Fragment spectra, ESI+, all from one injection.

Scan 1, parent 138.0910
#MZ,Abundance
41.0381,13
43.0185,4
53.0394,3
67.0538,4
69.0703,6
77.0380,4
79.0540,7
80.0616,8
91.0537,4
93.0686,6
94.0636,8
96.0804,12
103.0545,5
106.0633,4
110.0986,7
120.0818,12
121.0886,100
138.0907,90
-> The ion is C8H12NO+. Estimated probability 0.99.
Fragment ions: 138.0907: C8H12NO+ precursor; 121.0886: C8H11N+•; 103.0545: C8H7+ loss of H2O + NH3; 96.0804: C6H10N+ loss of C2H2O; 93.0686: C7H9+ loss of CH3NO; 91.0537: C7H7+ loss of CH5NO; 79.0540: C6H7+ loss of C2H5NO; 77.0380: C6H5+ loss of C2H7NO; 69.0703: C5H9+ loss of C3H3NO; 67.0538: C5H7+ loss of C3H5NO; 43.0185: C2H3O+ loss of C6H9N; 41.0381: C3H5+ loss of C5H7NO
Structure candidates, most likely first: 2,4,6-Trimethylpyridine 1-oxide, Cc1cc(C)[n+]([O-])c(C)c1 as [M+H]+ (0.17); 1-hydroxy-3,4,5-trimethylpyridin-1-ium, Cc1c[n+](O)cc(C)c1C as [M]+ (0.09); 1-hydroxy-2,3,4-trimethylpyridin-1-ium, Cc1cc[n+](O)c(C)c1C as [M]+ (0.09); 1-hydroxy-2,3,6-trimethylpyridin-1-ium, Cc1ccc(C)[n+](O)c1C as [M]+ (0.08); 2,4,5-trimethyl-1-oxidopyridin-1-ium, Cc1cc(C)[n+]([O-])cc1C as [M+H]+ (0.04); other (0.53)

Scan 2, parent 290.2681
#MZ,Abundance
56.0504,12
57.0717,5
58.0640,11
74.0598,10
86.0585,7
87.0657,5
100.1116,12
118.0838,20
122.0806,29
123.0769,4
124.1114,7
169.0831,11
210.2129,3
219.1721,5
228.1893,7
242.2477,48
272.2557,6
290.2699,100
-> The ion is C16H36NO3+. Estimated probability 0.95.
Fragment ions: 290.2699: C16H36NO3+ precursor; 242.2477: C15H32NO+ loss of CH4O2; 124.1114: C8H14N+; 122.0806: C4H12NO3+; 100.1116: C6H14N+; 74.0598: C3H8NO+; 58.0640: C3H8N+; 56.0504: C3H6N+
Structure candidates, most likely first: hydroxyhexadecanoate, CCCCCCCCCCCCCCC(O)C(=O)O as [M+NH4]+ (0.07); N,N-bis(2-hydroxyethyl)dodecan-1-amine oxide, CCCCCCCCCCCC[N+]([O-])(CCO)CCO as [M+H]+ (0.05); other (0.88)

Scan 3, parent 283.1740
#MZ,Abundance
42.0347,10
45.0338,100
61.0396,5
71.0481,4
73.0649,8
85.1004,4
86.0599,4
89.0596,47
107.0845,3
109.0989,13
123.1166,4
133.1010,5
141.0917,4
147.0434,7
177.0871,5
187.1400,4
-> [M+H]+ of C12H26O7: Hexaethylene glycol, OCCOCCOCCOCCOCCOCCO. Estimated probability 0.91.
Fragment ions: 133.1010: C10H13+; 89.0596: C4H9O2+ from *CCOCCO; 73.0649: C4H9O+; 71.0481: C4H7O+; 45.0338: C2H5O+
Structure candidates for C12H26O7 [M+H]+, most likely first: Hexaethylene glycol, OCCOCCOCCOCCOCCOCCO (0.91); other (0.09)

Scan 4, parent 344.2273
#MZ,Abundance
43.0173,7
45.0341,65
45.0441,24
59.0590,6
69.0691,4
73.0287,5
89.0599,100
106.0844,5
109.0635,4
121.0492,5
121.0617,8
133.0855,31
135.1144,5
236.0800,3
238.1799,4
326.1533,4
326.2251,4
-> [M+NH4]+ of C14H30O8: heptaethylene glycol, OCCOCCOCCOCCOCCOCCOCCO. Likely class: Organooxygen compounds. Estimated probability 0.94.
Fragment ions: 133.0855: C6H13O3+ from *CCOCCOCCO; 121.0492: C4H9O4+; 89.0599: C4H9O2+ from *CCOCCO; 73.0287: C3H5O2+; 69.0691: C5H9+; 45.0341: C2H5O+; 43.0173: C2H3O+
Structure candidates for C14H30O8 [M+NH4]+, most likely first: heptaethylene glycol, OCCOCCOCCOCCOCCOCCOCCO (0.94); other (0.06)

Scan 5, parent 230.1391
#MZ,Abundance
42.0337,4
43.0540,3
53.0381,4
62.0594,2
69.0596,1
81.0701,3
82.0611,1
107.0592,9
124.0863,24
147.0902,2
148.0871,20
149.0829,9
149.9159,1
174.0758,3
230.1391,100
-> The ion is C12H16N5+. Likely class: Diazines. Estimated probability 1.00.
Fragment ions: 230.1391: C12H16N5+ precursor; 149.0829: C7H9N4+ loss of C5H7N; 148.0871: C8H10N3+ loss of C4H6N2; 124.0863: C6H10N3+; 107.0592: C6H7N2+; 81.0701: C6H9+; 53.0381: C4H5+; 43.0540: C3H7+; 42.0337: C2H4N+

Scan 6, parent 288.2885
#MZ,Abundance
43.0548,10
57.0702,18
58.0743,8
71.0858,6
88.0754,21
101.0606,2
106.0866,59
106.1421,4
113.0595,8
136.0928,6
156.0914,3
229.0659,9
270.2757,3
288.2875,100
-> The ion is C17H38NO2+. Estimated probability 1.00.
Fragment ions: 288.2875: C17H38NO2+ precursor; 71.0858: C5H11+; 57.0702: C4H9+; 43.0548: C3H7+

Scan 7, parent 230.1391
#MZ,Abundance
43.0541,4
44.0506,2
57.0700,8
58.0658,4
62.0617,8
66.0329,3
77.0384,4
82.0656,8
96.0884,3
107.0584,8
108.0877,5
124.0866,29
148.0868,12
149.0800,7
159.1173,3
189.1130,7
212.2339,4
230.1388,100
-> The ion is C12H16N5+. Estimated probability 0.94.
Fragment ions: 230.1388: C12H16N5+ precursor; 189.1130: C10H13N4+ loss of C2H3N; 148.0868: C8H10N3+ loss of C4H6N2; 124.0866: C6H10N3+; 82.0656: C5H8N+; 77.0384: C6H5+; 66.0329: C4H4N+; 58.0658: C3H8N+; 57.0700: C4H9+; 43.0541: C3H7+

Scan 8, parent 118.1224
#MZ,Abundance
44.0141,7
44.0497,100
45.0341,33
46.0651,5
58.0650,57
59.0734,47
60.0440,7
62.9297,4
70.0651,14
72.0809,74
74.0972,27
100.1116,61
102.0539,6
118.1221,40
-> [M+H]+ of N,N-Diethylethanolamine (C6H15NO); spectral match. CCN(CC)CCO.
Fragment ions: 118.1221: C6H16NO+ precursor; 100.1116: C6H14N+ loss of H2O; 74.0972: C4H12N+ loss of C2H4O; 72.0809: C4H10N+ loss of C2H6O; 70.0651: C4H8N+ loss of C2H8O; 58.0650: C3H8N+ loss of C3H8O; 46.0651: C2H8N+ loss of C4H8O; 45.0341: C2H5O+ loss of C4H11N; 44.0497: C2H6N+ loss of C4H10O

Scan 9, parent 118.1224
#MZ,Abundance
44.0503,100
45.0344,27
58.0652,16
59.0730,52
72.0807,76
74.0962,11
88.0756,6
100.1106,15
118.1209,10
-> Putatively N,N-Diethylethanolamine (C6H15NO, [M+H]+): CCN(CC)CCO.
Fragment ions: 74.0962: C4H12N+ loss of C2H4O; 72.0807: C4H10N+ loss of C2H6O; 58.0652: C3H8N+ loss of C3H8O; 45.0344: C2H5O+ loss of C4H11N; 44.0503: C2H6N+ loss of C4H10O

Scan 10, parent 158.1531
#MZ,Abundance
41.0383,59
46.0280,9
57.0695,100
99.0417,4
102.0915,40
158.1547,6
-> Likely formula C9H19NO ([M+H]+, ion C9H20NO+). Likely class: Carboxylic acids and derivatives. Estimated probability 0.97.
Fragment ions: 158.1547: C9H20NO+ precursor; 102.0915: C5H12NO+ loss of C4H8; 57.0695: C4H9+; 46.0280: CH4NO+; 41.0383: C3H5+

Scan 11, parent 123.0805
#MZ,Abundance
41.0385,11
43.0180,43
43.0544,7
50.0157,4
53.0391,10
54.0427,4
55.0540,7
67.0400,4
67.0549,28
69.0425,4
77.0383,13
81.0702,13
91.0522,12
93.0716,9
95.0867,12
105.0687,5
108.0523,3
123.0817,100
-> Unassigned.

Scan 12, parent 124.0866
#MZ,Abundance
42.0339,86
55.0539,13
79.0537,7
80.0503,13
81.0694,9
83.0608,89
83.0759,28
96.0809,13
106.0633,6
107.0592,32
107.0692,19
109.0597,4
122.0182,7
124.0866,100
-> The ion is C6H10N3+. Estimated probability 1.00.
Fragment ions: 124.0866: C6H10N3+ precursor; 107.0592: C6H7N2+ loss of NH3; 83.0608: C4H7N2+ loss of C2H3N; 80.0503: C5H6N+ loss of CH4N2; 55.0539: C4H7+ loss of C2H3N3; 42.0339: C2H4N+ loss of C4H6N2

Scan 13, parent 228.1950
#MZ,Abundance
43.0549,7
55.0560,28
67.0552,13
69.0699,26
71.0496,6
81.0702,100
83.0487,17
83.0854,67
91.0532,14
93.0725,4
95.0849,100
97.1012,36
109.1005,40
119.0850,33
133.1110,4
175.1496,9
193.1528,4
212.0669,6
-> The ion is C13H26NO2+. Estimated probability 1.00.
Fragment ions: 119.0850: C9H11+; 109.1005: C8H13+; 97.1012: C7H13+; 95.0849: C7H11+; 91.0532: C7H7+; 83.0854: C6H11+; 83.0487: C5H7O+; 81.0702: C6H9+; 71.0496: C4H7O+; 69.0699: C5H9+; 67.0552: C5H7+; 43.0549: C3H7+

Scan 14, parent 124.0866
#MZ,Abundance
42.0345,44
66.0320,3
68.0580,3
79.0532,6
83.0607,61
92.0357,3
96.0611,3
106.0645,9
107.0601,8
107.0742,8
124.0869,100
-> The ion is C6H10N3+. Estimated probability 1.00.
Fragment ions: 124.0869: C6H10N3+ precursor; 107.0601: C6H7N2+ loss of NH3; 83.0607: C4H7N2+ loss of C2H3N; 42.0345: C2H4N+ loss of C4H6N2

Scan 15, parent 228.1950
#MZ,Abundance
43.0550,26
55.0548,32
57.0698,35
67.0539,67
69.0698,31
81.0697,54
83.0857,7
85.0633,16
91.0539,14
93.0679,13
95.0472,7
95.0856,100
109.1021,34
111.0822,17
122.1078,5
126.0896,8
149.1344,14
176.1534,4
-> The ion is C13H26NO2+. Estimated probability 1.00.
Fragment ions: 95.0856: C7H11+; 91.0539: C7H7+; 83.0857: C6H11+; 81.0697: C6H9+; 69.0698: C5H9+; 67.0539: C5H7+; 57.0698: C4H9+; 55.0548: C4H7+; 43.0550: C3H7+

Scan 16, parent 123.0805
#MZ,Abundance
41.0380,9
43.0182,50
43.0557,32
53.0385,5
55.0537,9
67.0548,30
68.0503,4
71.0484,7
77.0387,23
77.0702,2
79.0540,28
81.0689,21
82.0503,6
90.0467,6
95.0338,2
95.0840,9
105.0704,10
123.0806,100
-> Likely formula C8H10O ([M+H]+, ion C8H11O+). Estimated probability 0.92.
Fragment ions: 123.0806: C8H11O+ precursor; 105.0704: C8H9+ loss of H2O; 90.0467: C7H6+•; 81.0689: C6H9+ loss of C2H2O; 79.0540: C6H7+ loss of C2H4O; 77.0387: C6H5+ loss of C2H6O; 71.0484: C4H7O+ loss of C4H4; 67.0548: C5H7+ loss of C3H4O; 55.0537: C4H7+ loss of C4H4O; 53.0385: C4H5+ loss of C4H6O; 43.0182: C2H3O+ loss of C6H8; 41.0380: C3H5+ loss of C5H6O

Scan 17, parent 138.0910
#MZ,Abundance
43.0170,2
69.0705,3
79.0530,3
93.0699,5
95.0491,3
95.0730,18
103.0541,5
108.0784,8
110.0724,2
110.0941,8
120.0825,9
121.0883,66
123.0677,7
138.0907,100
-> Likely formula C8H11NO ([M+H]+, ion C8H12NO+). Estimated probability 0.73.
Fragment ions: 138.0907: C8H12NO+ precursor; 121.0883: C8H11N+•; 103.0541: C8H7+ loss of H2O + NH3; 95.0491: C6H7O+ loss of C2H5N; 93.0699: C7H9+ loss of CH3NO; 69.0705: C5H9+ loss of C3H3NO
Structure candidates, most likely first: 2,4,6-Trimethylpyridine 1-oxide, Cc1cc(C)[n+]([O-])c(C)c1 as [M+H]+ (0.25); 1-hydroxy-2,4,5-trimethylpyridin-1-ium, Cc1cc(C)[n+](O)cc1C as [M]+ (0.13); 1-hydroxy-2,3,6-trimethylpyridin-1-ium, Cc1ccc(C)[n+](O)c1C as [M]+ (0.09); 1-hydroxy-2,3,4-trimethylpyridin-1-ium, Cc1cc[n+](O)c(C)c1C as [M]+ (0.07); 2,3,5-trimethyl-1-oxidopyridin-1-ium, Cc1cc(C)c(C)[n+]([O-])c1 as [M+H]+ (0.04); other (0.42)

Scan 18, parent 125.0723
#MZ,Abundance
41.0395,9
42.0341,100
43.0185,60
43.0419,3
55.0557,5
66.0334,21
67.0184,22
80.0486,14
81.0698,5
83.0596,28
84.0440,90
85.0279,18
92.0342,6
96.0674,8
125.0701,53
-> The ion is C6H9N2O+. Estimated probability 0.91.
Fragment ions: 125.0701: C6H9N2O+ precursor; 84.0440: C4H6NO+ loss of C2H3N; 83.0596: C4H7N2+ loss of C2H2O; 80.0486: C5H6N+ loss of CH3NO; 67.0184: C4H3O+ loss of C2H6N2; 66.0334: C4H4N+ loss of C2H5NO; 43.0185: C2H3O+ loss of C4H6N2; 42.0341: C2H4N+ loss of C4H5NO; 41.0395: C3H5+ loss of C3H4N2O

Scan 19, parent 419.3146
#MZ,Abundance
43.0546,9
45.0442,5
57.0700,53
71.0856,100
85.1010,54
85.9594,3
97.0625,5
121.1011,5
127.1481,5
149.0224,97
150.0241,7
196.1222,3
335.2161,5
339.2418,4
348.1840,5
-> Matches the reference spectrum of Bis(3,5,5-trimethylhexyl) phthalate. Formula C26H42O4, ion [M+H]+, structure CC(CCOC(=O)c1ccccc1C(=O)OCCC(C)CC(C)(C)C)CC(C)(C)C. No standard was run, so an isomer is possible.
Fragment ions: 149.0224: C8H5O3+; 127.1481: C9H19+; 85.1010: C6H13+; 71.0856: C5H11+; 57.0700: C4H9+; 43.0546: C3H7+

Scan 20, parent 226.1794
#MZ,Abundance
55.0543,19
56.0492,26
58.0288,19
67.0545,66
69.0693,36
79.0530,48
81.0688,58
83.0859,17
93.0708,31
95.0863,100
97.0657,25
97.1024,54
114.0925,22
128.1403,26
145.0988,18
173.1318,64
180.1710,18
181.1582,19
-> The ion is C13H24NO2+. Estimated probability 1.00.
Fragment ions: 181.1582: C12H21O+ loss of CH3NO; 173.1318: C13H17+ loss of 2 H2O + NH3; 97.0657: C6H9O+; 95.0863: C7H11+; 93.0708: C7H9+; 83.0859: C6H11+; 81.0688: C6H9+; 69.0693: C5H9+; 67.0545: C5H7+; 58.0288: C2H4NO+; 56.0492: C3H6N+; 55.0543: C4H7+

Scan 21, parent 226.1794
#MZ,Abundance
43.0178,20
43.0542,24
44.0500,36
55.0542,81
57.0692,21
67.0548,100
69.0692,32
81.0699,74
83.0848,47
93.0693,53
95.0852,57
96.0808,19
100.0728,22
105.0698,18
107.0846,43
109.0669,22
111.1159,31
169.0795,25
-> The ion is C13H24NO2+. Estimated probability 1.00.
Fragment ions: 111.1159: C8H15+; 107.0846: C8H11+; 105.0698: C8H9+; 96.0808: C6H10N+; 95.0852: C7H11+; 93.0693: C7H9+; 83.0848: C6H11+; 81.0699: C6H9+; 69.0692: C5H9+; 67.0548: C5H7+; 57.0692: C4H9+; 55.0542: C4H7+; 44.0500: C2H6N+; 43.0542: C3H7+; 43.0178: C2H3O+

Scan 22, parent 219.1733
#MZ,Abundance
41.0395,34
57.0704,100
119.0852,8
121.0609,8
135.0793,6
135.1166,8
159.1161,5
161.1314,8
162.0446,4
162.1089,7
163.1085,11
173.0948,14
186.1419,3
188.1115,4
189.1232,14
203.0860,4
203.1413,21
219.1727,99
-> The ion is C15H23O+. Estimated probability 1.00.
Fragment ions: 219.1727: C15H23O+ precursor; 203.1413: C14H19O+ loss of CH4; 161.1314: C12H17+ loss of C3H6O; 159.1161: C12H15+ loss of C3H8O; 135.1166: C10H15+ loss of C5H8O; 135.0793: C9H11O+ loss of C6H12; 119.0852: C9H11+; 57.0704: C4H9+; 41.0395: C3H5+
Structure candidates for C15H22O [M+H]+, most likely first: 3,5-Di-tert-butylbenzaldehyde, CC(C)(C)c1cc(C=O)cc(C(C)(C)C)c1 (0.50); other (0.50)

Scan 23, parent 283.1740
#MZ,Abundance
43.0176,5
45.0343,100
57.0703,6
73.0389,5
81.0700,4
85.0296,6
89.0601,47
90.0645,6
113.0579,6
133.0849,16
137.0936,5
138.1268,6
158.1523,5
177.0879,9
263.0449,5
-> [M+H]+ of C12H26O7: Hexaethylene glycol, OCCOCCOCCOCCOCCOCCO. Estimated probability 0.92.
Fragment ions: 133.0849: C6H13O3+ from *CCOCCOCCO; 89.0601: C4H9O2+ from *CCOCCO; 81.0700: C6H9+; 57.0703: C4H9+; 45.0343: C2H5O+; 43.0176: C2H3O+
Structure candidates for C12H26O7 [M+H]+, most likely first: Hexaethylene glycol, OCCOCCOCCOCCOCCOCCO (0.92); other (0.08)

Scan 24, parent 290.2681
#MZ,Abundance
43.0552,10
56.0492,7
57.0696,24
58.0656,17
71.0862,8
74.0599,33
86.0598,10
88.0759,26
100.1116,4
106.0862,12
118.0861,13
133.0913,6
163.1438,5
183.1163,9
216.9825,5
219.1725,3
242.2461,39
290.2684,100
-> The ion is C16H36NO3+. Likely class: Organonitrogen compounds. Estimated probability 0.99.
Fragment ions: 290.2684: C16H36NO3+ precursor; 242.2461: C15H32NO+ loss of CH4O2; 118.0861: C5H12NO2+; 106.0862: C4H12NO2+; 100.1116: C6H14N+; 88.0759: C4H10NO+; 86.0598: C4H8NO+; 74.0599: C3H8NO+; 71.0862: C5H11+; 58.0656: C3H8N+; 57.0696: C4H9+; 56.0492: C3H6N+; 43.0552: C3H7+
Structure candidates for C16H35NO3 [M+H]+, most likely first: N,N-bis(2-hydroxyethyl)dodecan-1-amine oxide, CCCCCCCCCCCC[N+]([O-])(CCO)CCO (0.52); other (0.48)

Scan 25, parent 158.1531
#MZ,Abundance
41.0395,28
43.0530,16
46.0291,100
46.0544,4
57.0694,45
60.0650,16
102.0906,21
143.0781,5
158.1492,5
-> Likely formula C9H19NO ([M+H]+, ion C9H20NO+). Likely class: Carboxylic acids and derivatives. Estimated probability 0.97.
Fragment ions: 102.0906: C5H12NO+ loss of C4H8; 57.0694: C4H9+; 46.0291: CH4NO+; 41.0395: C3H5+

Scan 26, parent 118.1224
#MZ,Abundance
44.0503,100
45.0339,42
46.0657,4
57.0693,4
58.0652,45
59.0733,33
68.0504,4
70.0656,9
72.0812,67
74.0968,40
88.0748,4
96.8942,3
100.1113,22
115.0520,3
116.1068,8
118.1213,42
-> Neutral formula C6H15NO ([M+H]+); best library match N,N-Diethylethanolamine, SMILES CCN(CC)CCO.
Fragment ions: 118.1213: C6H16NO+ precursor; 100.1113: C6H14N+ loss of H2O; 74.0968: C4H12N+ loss of C2H4O; 72.0812: C4H10N+ loss of C2H6O; 70.0656: C4H8N+ loss of C2H8O; 58.0652: C3H8N+ loss of C3H8O; 46.0657: C2H8N+ loss of C4H8O; 45.0339: C2H5O+ loss of C4H11N; 44.0503: C2H6N+ loss of C4H10O

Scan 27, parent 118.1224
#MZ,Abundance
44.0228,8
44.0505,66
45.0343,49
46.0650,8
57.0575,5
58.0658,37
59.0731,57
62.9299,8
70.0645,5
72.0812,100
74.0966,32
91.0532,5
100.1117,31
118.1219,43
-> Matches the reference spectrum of N,N-Diethylethanolamine. Formula C6H15NO, ion [M+H]+, structure CCN(CC)CCO.
Fragment ions: 118.1219: C6H16NO+ precursor; 100.1117: C6H14N+ loss of H2O; 74.0966: C4H12N+ loss of C2H4O; 72.0812: C4H10N+ loss of C2H6O; 70.0645: C4H8N+ loss of C2H8O; 58.0658: C3H8N+ loss of C3H8O; 46.0650: C2H8N+ loss of C4H8O; 45.0343: C2H5O+ loss of C4H11N

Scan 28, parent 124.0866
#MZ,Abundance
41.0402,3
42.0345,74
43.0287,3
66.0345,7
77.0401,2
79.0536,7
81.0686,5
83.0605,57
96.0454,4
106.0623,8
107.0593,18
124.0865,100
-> The ion is C6H10N3+. Estimated probability 1.00.
Fragment ions: 124.0865: C6H10N3+ precursor; 107.0593: C6H7N2+ loss of NH3; 83.0605: C4H7N2+ loss of C2H3N; 66.0345: C4H4N+ loss of C2H6N2; 42.0345: C2H4N+ loss of C4H6N2

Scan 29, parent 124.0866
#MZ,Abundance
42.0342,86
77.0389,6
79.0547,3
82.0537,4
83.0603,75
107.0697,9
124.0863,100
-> The ion is C6H10N3+. Estimated probability 0.98.
Fragment ions: 124.0863: C6H10N3+ precursor; 83.0603: C4H7N2+ loss of C2H3N; 42.0342: C2H4N+ loss of C4H6N2

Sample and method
Organism or sample type: Homo sapiens
Mass spectrometer: 6545 Q-TOF LC/MS
Study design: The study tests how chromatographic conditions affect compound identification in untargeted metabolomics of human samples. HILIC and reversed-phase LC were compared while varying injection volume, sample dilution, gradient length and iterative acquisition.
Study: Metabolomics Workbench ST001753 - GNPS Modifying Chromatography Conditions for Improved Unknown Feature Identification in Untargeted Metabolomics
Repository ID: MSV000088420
